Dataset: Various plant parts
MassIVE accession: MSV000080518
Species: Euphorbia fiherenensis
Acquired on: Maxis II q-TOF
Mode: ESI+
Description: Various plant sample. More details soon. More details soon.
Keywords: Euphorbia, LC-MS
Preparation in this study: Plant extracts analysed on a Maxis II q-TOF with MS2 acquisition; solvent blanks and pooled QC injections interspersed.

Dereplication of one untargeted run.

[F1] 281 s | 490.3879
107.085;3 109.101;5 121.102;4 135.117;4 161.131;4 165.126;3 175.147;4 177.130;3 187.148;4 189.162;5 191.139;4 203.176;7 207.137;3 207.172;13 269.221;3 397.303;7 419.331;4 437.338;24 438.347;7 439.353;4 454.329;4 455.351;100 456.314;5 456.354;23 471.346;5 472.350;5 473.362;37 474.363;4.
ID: Likely formula C30H48O4 ([M+NH4]+, ion C30H52NO4+). Confidence 0.96.
Peak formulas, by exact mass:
109.101 C8H13+
187.148 C14H19+
207.172 C14H23O+
419.331 C30H43O+ (H9NO3 lost)
437.338 C30H45O2+ (2 H2O + NH3 lost)
455.351 C30H47O3+ (H2O + NH3 lost)
473.362 C30H49O4+ (NH3 lost)

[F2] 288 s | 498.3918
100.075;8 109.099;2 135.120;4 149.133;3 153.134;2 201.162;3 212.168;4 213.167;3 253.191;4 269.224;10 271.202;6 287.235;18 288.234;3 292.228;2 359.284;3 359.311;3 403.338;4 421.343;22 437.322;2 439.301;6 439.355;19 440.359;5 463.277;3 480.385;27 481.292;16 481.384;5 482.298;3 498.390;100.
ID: Ion formula C32H52NO3+; adduct and structure open. Another ion of the same compound would help confirm this. Confidence 0.92.
Peak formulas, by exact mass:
100.075 C5H10NO+
109.099 C8H13+
201.162 C15H21+
269.224 C20H29+
287.235 C20H31O+
288.234 C19H30NO+
292.228 C18H30NO2+
403.338 C30H43+ (C2H9NO3 lost)
421.343 C30H45O+ (C2H7NO2 lost)
439.355 C30H47O2+ (C2H5NO lost)
480.385 C32H50NO2+ (H2O lost)
498.390 precursor

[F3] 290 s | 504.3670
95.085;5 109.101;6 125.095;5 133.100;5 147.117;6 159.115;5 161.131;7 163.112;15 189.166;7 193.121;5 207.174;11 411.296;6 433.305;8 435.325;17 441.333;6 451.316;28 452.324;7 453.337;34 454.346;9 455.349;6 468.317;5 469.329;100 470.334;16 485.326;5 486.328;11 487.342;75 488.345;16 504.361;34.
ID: Likely formula C30H46O5 ([M+NH4]+, ion C30H50NO5+). Confidence 0.94.
Peak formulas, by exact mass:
95.085 C7H11+
109.101 C8H13+
125.095 C8H13O+
133.100 C10H13+
147.117 C11H15+
163.112 C11H15O+
193.121 C12H17O2+
207.174 C14H23O+
433.305 C30H41O2+ (H9NO3 lost)
441.333 C29H45O3+ (CH5NO2 lost)
451.316 C30H43O3+ (2 H2O + NH3 lost)
469.329 C30H45O4+ (H2O + NH3 lost)
487.342 C30H47O5+ (NH3 lost)

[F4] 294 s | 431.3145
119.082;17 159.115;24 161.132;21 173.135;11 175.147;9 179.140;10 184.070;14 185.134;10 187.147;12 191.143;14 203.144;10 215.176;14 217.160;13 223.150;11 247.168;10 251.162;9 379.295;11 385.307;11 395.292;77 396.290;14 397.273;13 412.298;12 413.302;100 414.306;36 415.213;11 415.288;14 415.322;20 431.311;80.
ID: Ion formula C27H43O4+; adduct and structure open. Confidence 0.98.
Peak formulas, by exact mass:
159.115 C12H15+
175.147 C13H19+
185.134 C14H17+
187.147 C14H19+
191.143 C13H19O+
203.144 C14H19O+
217.160 C15H21O+
223.150 C17H19+
247.168 C16H23O2+ (C11H20O2 lost)
251.162 C15H23O3+ (C12H20O lost)
385.307 C26H41O2+ (CH2O2 lost)
395.292 C27H39O2+ (2 H2O lost)
397.273 C26H37O3+ (CH6O lost)
413.302 C27H41O3+ (H2O lost)
415.288 C26H39O4+ (CH4 lost)
431.311 precursor

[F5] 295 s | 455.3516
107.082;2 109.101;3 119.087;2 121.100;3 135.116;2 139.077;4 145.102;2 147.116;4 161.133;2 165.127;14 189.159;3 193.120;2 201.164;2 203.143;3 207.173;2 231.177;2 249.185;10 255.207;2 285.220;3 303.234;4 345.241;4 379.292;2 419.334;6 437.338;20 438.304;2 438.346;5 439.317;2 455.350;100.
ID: Ion formula C30H47O3+; adduct and structure open. Confidence 1.00.
Peak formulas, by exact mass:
109.101 C8H13+
119.087 C9H11+
139.077 C8H11O2+
145.102 C11H13+
147.116 C11H15+
165.127 C11H17O+
193.120 C12H17O2+
201.164 C15H21+
203.143 C14H19O+
207.173 C14H23O+
249.185 C16H25O2+
255.207 C19H27+
285.220 C20H29O+ (C10H18O2 lost)
303.234 C20H31O2+ (C10H16O lost)
345.241 C22H33O3+ (C8H14 lost)
419.334 C30H43O+ (2 H2O lost)
437.338 C30H45O2+ (H2O lost)
439.317 C29H43O3+ (CH4 lost)
455.350 precursor

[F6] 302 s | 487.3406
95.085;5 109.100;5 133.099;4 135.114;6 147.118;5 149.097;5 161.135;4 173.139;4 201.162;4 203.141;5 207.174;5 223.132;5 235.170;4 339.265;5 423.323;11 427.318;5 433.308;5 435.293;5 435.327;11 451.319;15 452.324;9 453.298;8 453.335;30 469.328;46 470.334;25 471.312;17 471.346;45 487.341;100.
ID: Ion formula C30H47O5+; adduct and structure open. Confidence 0.91.
Peak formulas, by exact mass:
95.085 C7H11+
109.100 C8H13+
147.118 C11H15+
149.097 C10H13O+
201.162 C15H21+
203.141 C14H19O+
207.174 C14H23O+
223.132 C13H19O3+
235.170 C15H23O2+
339.265 C24H35O+ (C6H12O4 lost)
423.323 C29H43O2+ (CH2O2 + H2O lost)
427.318 C28H43O3+ (C2H4O2 lost)
433.308 C30H41O2+ (3 H2O lost)
435.293 C29H39O3+ (CH8O2 lost)
451.319 C30H43O3+ (2 H2O lost)
453.298 C29H41O4+ (CH6O lost)
469.328 C30H45O4+ (H2O lost)
471.312 C29H43O5+ (CH4 lost)
487.341 precursor

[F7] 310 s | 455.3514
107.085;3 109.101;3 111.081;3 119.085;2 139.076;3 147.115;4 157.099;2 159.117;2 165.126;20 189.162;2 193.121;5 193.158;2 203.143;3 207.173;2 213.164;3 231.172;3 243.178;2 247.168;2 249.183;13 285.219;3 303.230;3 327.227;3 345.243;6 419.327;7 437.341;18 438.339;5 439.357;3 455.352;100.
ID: Ion formula C30H47O3+; adduct and structure open. Confidence 1.00.
Peak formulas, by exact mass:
107.085 C8H11+
109.101 C8H13+
111.081 C7H11O+
119.085 C9H11+
139.076 C8H11O2+
147.115 C11H15+
157.099 C12H13+
159.117 C12H15+
165.126 C11H17O+
193.121 C12H17O2+
193.158 C13H21O+
203.143 C14H19O+
207.173 C14H23O+
213.164 C16H21+
231.172 C16H23O+
247.168 C16H23O2+
249.183 C16H25O2+
285.219 C20H29O+ (C10H18O2 lost)
303.230 C20H31O2+ (C10H16O lost)
345.243 C22H33O3+ (C8H14 lost)
419.327 C30H43O+ (2 H2O lost)
437.341 C30H45O2+ (H2O lost)
455.352 precursor

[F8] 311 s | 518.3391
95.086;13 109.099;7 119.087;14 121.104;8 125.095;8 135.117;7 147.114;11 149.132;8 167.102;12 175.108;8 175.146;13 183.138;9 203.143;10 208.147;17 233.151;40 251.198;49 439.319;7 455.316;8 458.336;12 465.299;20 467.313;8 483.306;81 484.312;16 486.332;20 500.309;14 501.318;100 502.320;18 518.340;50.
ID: No confident match or formula.

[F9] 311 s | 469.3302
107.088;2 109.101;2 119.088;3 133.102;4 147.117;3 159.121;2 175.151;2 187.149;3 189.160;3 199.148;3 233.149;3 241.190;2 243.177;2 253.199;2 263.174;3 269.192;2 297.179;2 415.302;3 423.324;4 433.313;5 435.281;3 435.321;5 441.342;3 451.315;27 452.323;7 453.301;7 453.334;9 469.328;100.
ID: Ion formula C30H45O4+; adduct and structure open. Confidence 0.96.
Peak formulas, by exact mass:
109.101 C8H13+
133.102 C10H13+
147.117 C11H15+
187.149 C14H19+
199.148 C15H19+
269.192 C19H25O+
415.302 C30H39O+ (3 H2O lost)
423.324 C29H43O2+ (CH2O2 lost)
433.313 C30H41O2+ (2 H2O lost)
451.315 C30H43O3+ (H2O lost)
453.301 C29H41O4+ (CH4 lost)
469.328 precursor

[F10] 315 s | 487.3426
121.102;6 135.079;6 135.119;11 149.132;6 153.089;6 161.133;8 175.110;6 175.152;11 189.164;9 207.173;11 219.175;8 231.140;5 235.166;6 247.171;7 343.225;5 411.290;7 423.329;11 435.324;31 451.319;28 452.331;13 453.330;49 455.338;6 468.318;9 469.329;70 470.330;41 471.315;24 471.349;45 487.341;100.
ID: Ion formula C30H47O5+; adduct and structure open. Confidence 0.91.
Peak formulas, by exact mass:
135.079 C9H11O+
153.089 C9H13O2+
175.110 C12H15O+
207.173 C14H23O+
219.175 C15H23O+
231.140 C15H19O2+
235.166 C15H23O2+
247.171 C16H23O2+
343.225 C22H31O3+ (C8H16O2 lost)
411.290 C27H39O3+ (C3H8O2 lost)
423.329 C29H43O2+ (CH2O2 + H2O lost)
451.319 C30H43O3+ (2 H2O lost)
469.329 C30H45O4+ (H2O lost)
471.315 C29H43O5+ (CH4 lost)
487.341 precursor

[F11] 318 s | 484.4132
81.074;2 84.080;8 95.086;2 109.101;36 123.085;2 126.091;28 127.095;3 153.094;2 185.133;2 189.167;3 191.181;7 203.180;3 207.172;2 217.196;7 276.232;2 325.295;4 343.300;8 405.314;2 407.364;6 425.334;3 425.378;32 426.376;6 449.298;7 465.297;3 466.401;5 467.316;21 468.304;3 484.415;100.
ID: Likely formula C32H53NO2 ([M+H]+, ion C32H54NO2+). Confidence 0.86.
Peak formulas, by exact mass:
84.080 C5H10N+
95.086 C7H11+
109.101 C8H13+
126.091 C7H12NO+
185.133 C14H17+
207.172 C14H23O+
217.196 C16H25+
276.232 C18H30NO+
343.300 C24H39O+ (C8H15NO lost)
407.364 C30H47+ (C2H7NO2 lost)
425.378 C30H49O+ (C2H5NO lost)
426.376 C29H48NO+ (C3H6O lost)
466.401 C32H52NO+ (H2O lost)
484.415 precursor

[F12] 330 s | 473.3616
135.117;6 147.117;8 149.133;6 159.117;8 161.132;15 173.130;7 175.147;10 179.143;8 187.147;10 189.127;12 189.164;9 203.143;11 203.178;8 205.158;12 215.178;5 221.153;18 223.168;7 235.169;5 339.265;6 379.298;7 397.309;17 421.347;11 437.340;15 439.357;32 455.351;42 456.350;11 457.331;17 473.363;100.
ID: Ion formula C30H49O4+; adduct and structure open. Confidence 1.00.
Peak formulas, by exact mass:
147.117 C11H15+
159.117 C12H15+
173.130 C13H17+
175.147 C13H19+
179.143 C12H19O+
187.147 C14H19+
189.127 C13H17O+
203.143 C14H19O+
205.158 C14H21O+
215.178 C16H23+
221.153 C14H21O2+
223.168 C14H23O2+
235.169 C15H23O2+
339.265 C24H35O+ (C6H14O3 lost)
379.298 C27H39O+ (C3H10O3 lost)
397.309 C27H41O2+ (C3H8O2 lost)
437.340 C30H45O2+ (2 H2O lost)
455.351 C30H47O3+ (H2O lost)
457.331 C29H45O4+ (CH4 lost)
473.363 precursor
